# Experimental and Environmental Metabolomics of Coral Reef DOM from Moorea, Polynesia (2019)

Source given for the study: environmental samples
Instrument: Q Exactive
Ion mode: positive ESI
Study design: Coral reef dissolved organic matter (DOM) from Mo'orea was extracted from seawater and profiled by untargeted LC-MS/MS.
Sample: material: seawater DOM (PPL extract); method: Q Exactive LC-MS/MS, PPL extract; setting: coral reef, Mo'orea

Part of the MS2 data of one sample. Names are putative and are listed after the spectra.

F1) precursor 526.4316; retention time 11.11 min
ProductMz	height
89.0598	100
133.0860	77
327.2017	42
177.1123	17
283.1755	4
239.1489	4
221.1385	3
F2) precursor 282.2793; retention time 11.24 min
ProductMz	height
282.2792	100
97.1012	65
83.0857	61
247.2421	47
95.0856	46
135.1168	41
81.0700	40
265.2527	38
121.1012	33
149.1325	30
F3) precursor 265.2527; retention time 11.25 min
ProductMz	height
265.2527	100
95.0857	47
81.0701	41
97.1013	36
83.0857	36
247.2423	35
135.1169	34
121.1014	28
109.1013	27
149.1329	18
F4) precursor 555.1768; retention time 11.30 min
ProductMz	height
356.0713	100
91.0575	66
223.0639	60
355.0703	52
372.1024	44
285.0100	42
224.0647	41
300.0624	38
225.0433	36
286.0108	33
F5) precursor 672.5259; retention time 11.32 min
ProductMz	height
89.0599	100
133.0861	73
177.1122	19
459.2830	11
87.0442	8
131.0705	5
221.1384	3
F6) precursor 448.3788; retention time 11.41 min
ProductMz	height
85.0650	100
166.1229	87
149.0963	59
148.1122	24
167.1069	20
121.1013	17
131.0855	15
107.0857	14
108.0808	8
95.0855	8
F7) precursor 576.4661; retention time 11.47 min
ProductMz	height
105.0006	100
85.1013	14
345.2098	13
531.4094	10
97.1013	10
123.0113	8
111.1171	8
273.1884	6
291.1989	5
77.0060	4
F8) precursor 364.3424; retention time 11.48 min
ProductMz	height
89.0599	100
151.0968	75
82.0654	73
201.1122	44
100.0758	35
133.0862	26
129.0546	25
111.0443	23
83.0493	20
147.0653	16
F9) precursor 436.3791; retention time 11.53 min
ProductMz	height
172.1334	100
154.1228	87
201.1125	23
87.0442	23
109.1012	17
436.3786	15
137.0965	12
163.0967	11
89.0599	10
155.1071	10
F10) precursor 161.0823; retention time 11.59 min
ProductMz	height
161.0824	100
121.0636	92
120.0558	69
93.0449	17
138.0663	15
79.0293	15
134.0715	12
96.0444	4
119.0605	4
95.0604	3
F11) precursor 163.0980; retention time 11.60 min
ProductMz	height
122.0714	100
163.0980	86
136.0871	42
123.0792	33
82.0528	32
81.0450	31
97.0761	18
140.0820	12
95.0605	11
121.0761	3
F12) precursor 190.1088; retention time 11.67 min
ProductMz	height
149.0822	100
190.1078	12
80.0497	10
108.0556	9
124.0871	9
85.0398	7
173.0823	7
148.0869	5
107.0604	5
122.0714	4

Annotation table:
F1 (526.4316): Ion C27H60NO8+, likely [M+NH4]+ of C27H56O8; structure open. Estimated probability 0.99.
Candidates for C27H56O8 [M+NH4]+, with the chance of each: 19% CCCCCCCCCCCCCOCCOCCOCCOCCOCCOCCOCCO; 10% CCCCCCCCCCCC(C)OCCOCCOCCOCCOCCOCCOCCO (in silico); 71% something else
F2 (282.2793): Composition C18H36NO+; not identified further. Estimated probability 1.00.
F3 (265.2527): Composition C18H33O+; not identified further. Estimated probability 1.00.
F4 (555.1768): Unknown.
F5 (672.5259): Ion C34H74NO11+, likely [M+NH4]+ of C34H70O11; structure open.
Candidates for C34H70O11 [M+NH4]+, with the chance of each: 28% CCCCCCCCCCCCCCOCCOCCOCCOCCOCCOCCOCCOCCOCCOCCO; 5% CCCCCCCCCCCCC(C)OCCOCCOCCOCCOCCOCCOCCOCCOCCOCCO (in silico); 67% something else
F6 (448.3788): Composition C28H50NO3+; not identified further.
F7 (576.4661): Ion C32H66NO5S+, likely [M+NH4]+ of C32H62O5S; structure open.
F8 (364.3424): Composition C20H46NO4+; not identified further. Estimated probability 0.98.
F9 (436.3791): Ion C27H50NO3+, likely [M+H]+ of C27H49NO3; structure open. Estimated probability 0.75.
F10 (161.0823): Composition C8H9N4+; not identified further. Estimated probability 1.00.
F11 (163.0980): Composition C8H11N4+; not identified further.
F12 (190.1088): Composition C9H12N5+; not identified further.
